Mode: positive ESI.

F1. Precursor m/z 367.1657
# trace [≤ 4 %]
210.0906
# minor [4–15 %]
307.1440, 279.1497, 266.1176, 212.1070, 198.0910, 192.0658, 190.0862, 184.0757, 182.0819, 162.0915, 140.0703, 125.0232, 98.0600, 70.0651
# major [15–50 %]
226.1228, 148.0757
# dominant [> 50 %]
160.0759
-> Ion C21H23N2O4+, likely [M+H]+ of C21H22N2O4; structure open. (p = 0.94). RT 9.6 min.
Assigned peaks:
  70.0651: C4H8N+
  98.0600: C5H8NO+
  125.0232: C6H5O3+
  140.0703: C7H10NO2+
  148.0757: C9H10NO+
  160.0759: C10H10NO+
  162.0915: C10H12NO+
  184.0757: C12H10NO+ loss of C9H13NO3
  190.0862: C11H12NO2+ loss of C10H11NO2
  192.0658: C10H10NO3+ loss of C11H13NO
  198.0910: C13H12NO+ loss of C8H11NO3
  212.1070: C14H14NO+ loss of C7H9NO3
  226.1228: C15H16NO+ loss of C6H7NO3
  266.1176: C17H16NO2+ loss of C4H7NO2
  307.1440: C19H19N2O2+ loss of C2H4O2
Ranked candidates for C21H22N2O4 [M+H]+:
  Speradine a, CC(=O)C1=C(O)C2C3C4C(=O)N(C)c5cccc(c54)CC3C(C)(C)N2C1=O (0.42)
  not listed (0.58)

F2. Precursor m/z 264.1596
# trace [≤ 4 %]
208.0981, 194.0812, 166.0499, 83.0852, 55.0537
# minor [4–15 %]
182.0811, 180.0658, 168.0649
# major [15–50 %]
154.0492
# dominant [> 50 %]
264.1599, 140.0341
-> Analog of 2-hydroxy-6,6a,8,10-tetramethyl-6,7,8,9,10,10a-hexahydroisochromeno[4,3-c]pyridin-1-one (CC1CC(C)C2c3c(ccn(O)c3=O)OC(C)C2(C)C1); mass difference -14.0157, -CH2. So [M+H]+ of C15H21NO3. Suggests one CH2 fewer (demethylated form or lower homolog). The link is tentative. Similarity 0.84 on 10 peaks. RT 9.6 min.
Assigned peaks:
  140.0341: C6H6NO3+ loss of C9H16
  154.0492: C7H8NO3+ loss of C8H14
  166.0499: C8H8NO3+ loss of C7H14
  168.0649: C8H10NO3+ loss of C7H12
  180.0658: C9H10NO3+ loss of C6H12
  182.0811: C9H12NO3+ loss of C6H10
  194.0812: C10H12NO3+ loss of C5H10
  264.1599: C15H22NO3+ (precursor)

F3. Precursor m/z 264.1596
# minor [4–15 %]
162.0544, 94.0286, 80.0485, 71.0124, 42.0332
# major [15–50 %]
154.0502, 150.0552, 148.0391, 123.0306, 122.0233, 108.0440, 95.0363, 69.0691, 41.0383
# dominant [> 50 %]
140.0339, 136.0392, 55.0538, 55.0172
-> Ion C15H22NO3+, likely [M+H]+ of C15H21NO3; structure open. (p = 0.96). RT 9.6 min.
Assigned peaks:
  41.0383: C3H5+
  42.0332: C2H4N+
  55.0172: C3H3O+
  55.0538: C4H7+
  69.0691: C5H9+ loss of C10H13NO3
  71.0124: C3H3O2+ loss of C12H19NO
  80.0485: C5H6N+ loss of C10H16O3
  94.0286: C5H4NO+ loss of C10H18O2
  95.0363: C5H5NO+•
  108.0440: C6H6NO+ loss of C9H16O2
  122.0233: C6H4NO2+ loss of C9H18O
  123.0306: C6H5NO2+•
  136.0392: C7H6NO2+ loss of C8H16O
  140.0339: C6H6NO3+ loss of C9H16
  148.0391: C8H6NO2+ loss of C7H16O
  150.0552: C8H8NO2+ loss of C7H14O
  154.0502: C7H8NO3+ loss of C8H14
  162.0544: C9H8NO2+ loss of C6H14O
Ranked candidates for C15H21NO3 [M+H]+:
  Pyridoxatin, C=CC1CC(C)CC(C)C1c1c(O)ccn(O)c1=O (0.48)
  C=C(C)C1CCC(C)CC1c1c(O)ccn(O)c1=O (0.06)
  CC1CCC2C(C1)c1c(ccn(O)c1=O)OC2(C)C (0.06)
  not listed (0.40)

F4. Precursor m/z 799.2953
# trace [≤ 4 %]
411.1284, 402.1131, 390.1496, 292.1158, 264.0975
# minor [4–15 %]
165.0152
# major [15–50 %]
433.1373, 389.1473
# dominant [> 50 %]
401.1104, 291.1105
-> Not annotated. RT 9.6 min.

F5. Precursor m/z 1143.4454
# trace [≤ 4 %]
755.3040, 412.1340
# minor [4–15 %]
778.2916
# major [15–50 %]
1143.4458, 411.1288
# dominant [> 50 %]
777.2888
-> Not annotated. RT 9.6 min.

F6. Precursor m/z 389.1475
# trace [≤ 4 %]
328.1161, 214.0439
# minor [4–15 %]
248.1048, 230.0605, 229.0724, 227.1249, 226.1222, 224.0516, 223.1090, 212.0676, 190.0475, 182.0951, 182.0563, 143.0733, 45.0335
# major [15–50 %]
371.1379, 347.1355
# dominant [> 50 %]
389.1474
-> The ion is C21H22N2NaO4+. Another ion of the same compound would help confirm this. (p = 0.94). RT 9.6 min.
Assigned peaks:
  45.0335: C2H5O+
  143.0733: C10H9N+•
  182.0563: C10H9NNaO+
  182.0951: C13H12N+
  190.0475: C8H9NNaO3+ loss of C13H13NO
  212.0676: C11H11NNaO2+ loss of C10H11NO2
  223.1090: C14H16NaO+ loss of C7H6N2O3
  226.1222: C15H16NO+ loss of C6H6NNaO3
  229.0724: C14H10N2Na+ loss of C7H12O4
  248.1048: C15H15NNaO+ loss of C6H7NO3
  328.1161: C19H17N2NaO2+•
  347.1355: C19H20N2NaO3+ loss of C2H2O
  389.1474: C21H22N2NaO4+ (precursor)

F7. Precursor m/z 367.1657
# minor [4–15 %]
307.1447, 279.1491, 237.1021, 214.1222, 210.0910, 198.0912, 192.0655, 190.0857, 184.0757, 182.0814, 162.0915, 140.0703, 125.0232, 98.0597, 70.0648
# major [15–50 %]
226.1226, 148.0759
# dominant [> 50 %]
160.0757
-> Ion C21H23N2O4+, likely [M+H]+ of C21H22N2O4; structure open. (p = 0.94). RT 9.6 min.
Assigned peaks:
  70.0648: C4H8N+
  98.0597: C5H8NO+
  125.0232: C6H5O3+
  140.0703: C7H10NO2+
  148.0759: C9H10NO+
  160.0757: C10H10NO+
  162.0915: C10H12NO+
  182.0814: C9H12NO3+ loss of C12H11NO
  184.0757: C12H10NO+ loss of C9H13NO3
  190.0857: C11H12NO2+ loss of C10H11NO2
  192.0655: C10H10NO3+ loss of C11H13NO
  198.0912: C13H12NO+ loss of C8H11NO3
  210.0910: C14H12NO+ loss of C7H11NO3
  214.1222: C14H16NO+ loss of C7H7NO3
  226.1226: C15H16NO+ loss of C6H7NO3
  237.1021: C15H13N2O+ loss of C6H10O3
  279.1491: C18H19N2O+ loss of C3H4O3
Ranked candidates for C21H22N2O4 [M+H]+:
  Speradine a, CC(=O)C1=C(O)C2C3C4C(=O)N(C)c5cccc(c54)CC3C(C)(C)N2C1=O (0.42)
  not listed (0.58)

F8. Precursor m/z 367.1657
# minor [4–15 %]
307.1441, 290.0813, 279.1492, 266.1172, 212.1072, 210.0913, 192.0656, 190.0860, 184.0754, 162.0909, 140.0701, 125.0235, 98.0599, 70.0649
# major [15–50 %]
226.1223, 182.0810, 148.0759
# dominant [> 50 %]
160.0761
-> Ion C21H23N2O4+, likely [M+H]+ of C21H22N2O4; structure open. (p = 0.94). RT 9.6 min.
Assigned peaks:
  70.0649: C4H8N+
  98.0599: C5H8NO+
  125.0235: C6H5O3+
  140.0701: C7H10NO2+
  148.0759: C9H10NO+
  160.0761: C10H10NO+
  162.0909: C10H12NO+
  182.0810: C9H12NO3+ loss of C12H11NO
  184.0754: C12H10NO+ loss of C9H13NO3
  190.0860: C11H12NO2+ loss of C10H11NO2
  192.0656: C10H10NO3+ loss of C11H13NO
  210.0913: C14H12NO+ loss of C7H11NO3
  212.1072: C14H14NO+ loss of C7H9NO3
  226.1223: C15H16NO+ loss of C6H7NO3
  266.1172: C17H16NO2+ loss of C4H7NO2
  279.1492: C18H19N2O+ loss of C3H4O3
  290.0813: C18H12NO3+ loss of C3H11NO
  307.1441: C19H19N2O2+ loss of C2H4O2
Ranked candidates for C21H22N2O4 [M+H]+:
  Speradine a, CC(=O)C1=C(O)C2C3C4C(=O)N(C)c5cccc(c54)CC3C(C)(C)N2C1=O (0.42)
  not listed (0.58)

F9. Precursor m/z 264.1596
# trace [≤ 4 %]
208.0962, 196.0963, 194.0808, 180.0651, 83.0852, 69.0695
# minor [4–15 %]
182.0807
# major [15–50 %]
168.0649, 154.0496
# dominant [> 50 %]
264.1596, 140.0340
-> The ion is C15H22NO3+. (p = 0.98). RT 9.6 min.
Assigned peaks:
  140.0340: C6H6NO3+ loss of C9H16
  154.0496: C7H8NO3+ loss of C8H14
  168.0649: C8H10NO3+ loss of C7H12
  180.0651: C9H10NO3+ loss of C6H12
  182.0807: C9H12NO3+ loss of C6H10
  208.0962: C11H14NO3+ loss of C4H8
  264.1596: C15H22NO3+ (precursor)

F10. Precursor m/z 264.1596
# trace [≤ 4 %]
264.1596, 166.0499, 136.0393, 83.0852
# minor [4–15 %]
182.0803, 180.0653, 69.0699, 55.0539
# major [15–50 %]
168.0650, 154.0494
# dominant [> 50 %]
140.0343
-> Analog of 2-hydroxy-6,6a,8,10-tetramethyl-6,7,8,9,10,10a-hexahydroisochromeno[4,3-c]pyridin-1-one (CC1CC(C)C2c3c(ccn(O)c3=O)OC(C)C2(C)C1); mass difference -14.0157, -CH2. Formula C15H21NO3, [M+H]+. Probably one CH2 fewer (demethylated form or lower homolog); the site is not known. Treat the relationship as a lead only. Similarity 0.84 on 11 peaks. RT 9.6 min.
Assigned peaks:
  136.0393: C7H6NO2+ loss of C8H16O
  140.0343: C6H6NO3+ loss of C9H16
  154.0494: C7H8NO3+ loss of C8H14
  166.0499: C8H8NO3+ loss of C7H14
  168.0650: C8H10NO3+ loss of C7H12
  180.0653: C9H10NO3+ loss of C6H12
  182.0803: C9H12NO3+ loss of C6H10
  264.1596: C15H22NO3+ (precursor)

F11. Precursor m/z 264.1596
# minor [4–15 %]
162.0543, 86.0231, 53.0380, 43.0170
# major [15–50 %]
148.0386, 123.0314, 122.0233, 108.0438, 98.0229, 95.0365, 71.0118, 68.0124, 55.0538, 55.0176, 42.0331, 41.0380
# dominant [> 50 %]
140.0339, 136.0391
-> The ion is C15H22NO3+. (p = 0.97). RT 9.6 min.
Assigned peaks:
  41.0380: C3H5+
  42.0331: C2H4N+
  43.0170: C2H3O+
  53.0380: C4H5+
  55.0176: C3H3O+
  55.0538: C4H7+
  68.0124: C3H2NO+ loss of C12H20O2
  71.0118: C3H3O2+ loss of C12H19NO
  86.0231: C3H4NO2+ loss of C12H18O
  95.0365: C5H5NO+•
  98.0229: C4H4NO2+ loss of C11H18O
  108.0438: C6H6NO+ loss of C9H16O2
  122.0233: C6H4NO2+ loss of C9H18O
  123.0314: C6H5NO2+•
  136.0391: C7H6NO2+ loss of C8H16O
  140.0339: C6H6NO3+ loss of C9H16
  148.0386: C8H6NO2+ loss of C7H16O
  162.0543: C9H8NO2+ loss of C6H14O

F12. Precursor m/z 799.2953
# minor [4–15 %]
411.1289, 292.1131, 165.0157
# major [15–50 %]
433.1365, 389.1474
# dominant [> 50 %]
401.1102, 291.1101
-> Unknown. RT 9.6 min.

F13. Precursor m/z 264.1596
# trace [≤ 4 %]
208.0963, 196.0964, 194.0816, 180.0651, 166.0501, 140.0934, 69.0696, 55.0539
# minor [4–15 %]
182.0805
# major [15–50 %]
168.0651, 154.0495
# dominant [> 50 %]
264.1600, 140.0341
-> The ion is C15H22NO3+. (p = 0.98). RT 9.6 min.
Assigned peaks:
  140.0341: C6H6NO3+ loss of C9H16
  154.0495: C7H8NO3+ loss of C8H14
  168.0651: C8H10NO3+ loss of C7H12
  180.0651: C9H10NO3+ loss of C6H12
  182.0805: C9H12NO3+ loss of C6H10
  208.0963: C11H14NO3+ loss of C4H8
  264.1600: C15H22NO3+ (precursor)

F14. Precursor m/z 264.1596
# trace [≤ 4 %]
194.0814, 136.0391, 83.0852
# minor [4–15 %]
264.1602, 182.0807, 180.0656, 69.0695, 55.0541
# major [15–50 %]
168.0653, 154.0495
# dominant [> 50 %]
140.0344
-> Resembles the [M+H]+ spectrum of 2-hydroxy-6,6a,8,10-tetramethyl-6,7,8,9,10,10a-hexahydroisochromeno[4,3-c]pyridin-1-one (CC1CC(C)C2c3c(ccn(O)c3=O)OC(C)C2(C)C1, m/z 278.1751); the precursor differs by -CH2. Formula C15H21NO3, [M+H]+. Likely change: one CH2 fewer (demethylated form or lower homolog). The scaffold is a hypothesis. RT 9.6 min.
Assigned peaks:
  136.0391: C7H6NO2+ loss of C8H16O
  140.0344: C6H6NO3+ loss of C9H16
  154.0495: C7H8NO3+ loss of C8H14
  168.0653: C8H10NO3+ loss of C7H12
  180.0656: C9H10NO3+ loss of C6H12
  182.0807: C9H12NO3+ loss of C6H10
  194.0814: C10H12NO3+ loss of C5H10
  264.1602: C15H22NO3+ (precursor)

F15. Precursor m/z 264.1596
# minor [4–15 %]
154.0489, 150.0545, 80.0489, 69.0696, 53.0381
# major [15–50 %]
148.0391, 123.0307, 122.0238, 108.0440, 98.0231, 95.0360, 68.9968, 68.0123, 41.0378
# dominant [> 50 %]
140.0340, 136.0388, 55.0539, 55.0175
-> The ion is C15H22NO3+. (p = 0.97). RT 9.6 min.
Assigned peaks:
  41.0378: C3H5+
  53.0381: C4H5+
  55.0175: C3H3O+
  55.0539: C4H7+
  68.0123: C3H2NO+ loss of C12H20O2
  68.9968: C3HO2+ loss of C12H21NO
  69.0696: C5H9+ loss of C10H13NO3
  80.0489: C5H6N+ loss of C10H16O3
  95.0360: C5H5NO+•
  98.0231: C4H4NO2+ loss of C11H18O
  108.0440: C6H6NO+ loss of C9H16O2
  122.0238: C6H4NO2+ loss of C9H18O
  123.0307: C6H5NO2+•
  136.0388: C7H6NO2+ loss of C8H16O
  140.0340: C6H6NO3+ loss of C9H16
  148.0391: C8H6NO2+ loss of C7H16O
  150.0545: C8H8NO2+ loss of C7H14O
  154.0489: C7H8NO3+ loss of C8H14

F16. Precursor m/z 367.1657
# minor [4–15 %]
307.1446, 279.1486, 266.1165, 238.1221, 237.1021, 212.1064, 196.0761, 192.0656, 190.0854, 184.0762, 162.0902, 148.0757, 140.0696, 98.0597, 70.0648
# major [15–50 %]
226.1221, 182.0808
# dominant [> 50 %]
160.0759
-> Ion C21H23N2O4+, likely [M+H]+ of C21H22N2O4; structure open. (p = 0.94). RT 9.7 min.
Assigned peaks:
  70.0648: C4H8N+
  98.0597: C5H8NO+
  140.0696: C7H10NO2+
  148.0757: C9H10NO+
  160.0759: C10H10NO+
  162.0902: C10H12NO+
  182.0808: C9H12NO3+ loss of C12H11NO
  190.0854: C11H12NO2+ loss of C10H11NO2
  192.0656: C10H10NO3+ loss of C11H13NO
  196.0761: C13H10NO+ loss of C8H13NO3
  212.1064: C14H14NO+ loss of C7H9NO3
  226.1221: C15H16NO+ loss of C6H7NO3
  237.1021: C15H13N2O+ loss of C6H10O3
  238.1221: C16H16NO+ loss of C5H7NO3
  266.1165: C17H16NO2+ loss of C4H7NO2
  279.1486: C18H19N2O+ loss of C3H4O3
  307.1446: C19H19N2O2+ loss of C2H4O2
Ranked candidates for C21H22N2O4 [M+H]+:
  Speradine a, CC(=O)C1=C(O)C2C3C4C(=O)N(C)c5cccc(c54)CC3C(C)(C)N2C1=O (0.42)
  not listed (0.58)

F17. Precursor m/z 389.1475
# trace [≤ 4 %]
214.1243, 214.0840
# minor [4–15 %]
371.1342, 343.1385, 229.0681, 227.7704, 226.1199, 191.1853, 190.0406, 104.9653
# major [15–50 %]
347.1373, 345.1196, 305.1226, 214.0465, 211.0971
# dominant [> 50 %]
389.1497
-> No confident match or formula. RT 9.7 min.

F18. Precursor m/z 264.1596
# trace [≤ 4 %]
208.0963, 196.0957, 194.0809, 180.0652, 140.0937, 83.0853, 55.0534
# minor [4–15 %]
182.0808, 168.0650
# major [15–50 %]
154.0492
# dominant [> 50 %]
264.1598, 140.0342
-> The ion is C15H22NO3+. (p = 0.98). RT 9.7 min.
Assigned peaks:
  140.0342: C6H6NO3+ loss of C9H16
  154.0492: C7H8NO3+ loss of C8H14
  168.0650: C8H10NO3+ loss of C7H12
  180.0652: C9H10NO3+ loss of C6H12
  182.0808: C9H12NO3+ loss of C6H10
  264.1598: C15H22NO3+ (precursor)

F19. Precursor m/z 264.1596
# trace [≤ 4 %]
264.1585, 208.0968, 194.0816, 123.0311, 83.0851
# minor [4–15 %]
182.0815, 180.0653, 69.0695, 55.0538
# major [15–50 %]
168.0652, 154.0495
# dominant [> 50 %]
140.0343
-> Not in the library, but it fragments like 2-hydroxy-6,6a,8,10-tetramethyl-6,7,8,9,10,10a-hexahydroisochromeno[4,3-c]pyridin-1-one (CC1CC(C)C2c3c(ccn(O)c3=O)OC(C)C2(C)C1) offset by -14.0157 = -CH2. Likely C15H21NO3, observed as [M+H]+. Likely change: one CH2 fewer (demethylated form or lower homolog). The link is tentative. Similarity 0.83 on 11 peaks. RT 9.7 min.
Assigned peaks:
  140.0343: C6H6NO3+ loss of C9H16
  154.0495: C7H8NO3+ loss of C8H14
  168.0652: C8H10NO3+ loss of C7H12
  180.0653: C9H10NO3+ loss of C6H12
  182.0815: C9H12NO3+ loss of C6H10
  208.0968: C11H14NO3+ loss of C4H8
  264.1585: C15H22NO3+ (precursor)

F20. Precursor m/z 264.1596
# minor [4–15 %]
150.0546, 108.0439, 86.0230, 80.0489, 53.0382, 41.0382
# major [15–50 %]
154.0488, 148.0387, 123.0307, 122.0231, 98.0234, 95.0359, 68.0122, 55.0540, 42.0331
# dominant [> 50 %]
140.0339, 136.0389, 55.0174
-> The ion is C15H22NO3+. (p = 0.97). RT 9.7 min.
Assigned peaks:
  41.0382: C3H5+
  42.0331: C2H4N+
  53.0382: C4H5+
  55.0174: C3H3O+
  55.0540: C4H7+
  68.0122: C3H2NO+ loss of C12H20O2
  80.0489: C5H6N+ loss of C10H16O3
  86.0230: C3H4NO2+ loss of C12H18O
  95.0359: C5H5NO+•
  98.0234: C4H4NO2+ loss of C11H18O
  108.0439: C6H6NO+ loss of C9H16O2
  122.0231: C6H4NO2+ loss of C9H18O
  123.0307: C6H5NO2+•
  136.0389: C7H6NO2+ loss of C8H16O
  140.0339: C6H6NO3+ loss of C9H16
  148.0387: C8H6NO2+ loss of C7H16O
  150.0546: C8H8NO2+ loss of C7H14O
  154.0488: C7H8NO3+ loss of C8H14

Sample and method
Organism: Aspergillus section Flavi
MS platform: Agilent Quadrupole Time-of-Flight LC/MS
Material: agar culture plugs
Time: 7 days
Medium: Czapek yeast agar (CYA)
Extract: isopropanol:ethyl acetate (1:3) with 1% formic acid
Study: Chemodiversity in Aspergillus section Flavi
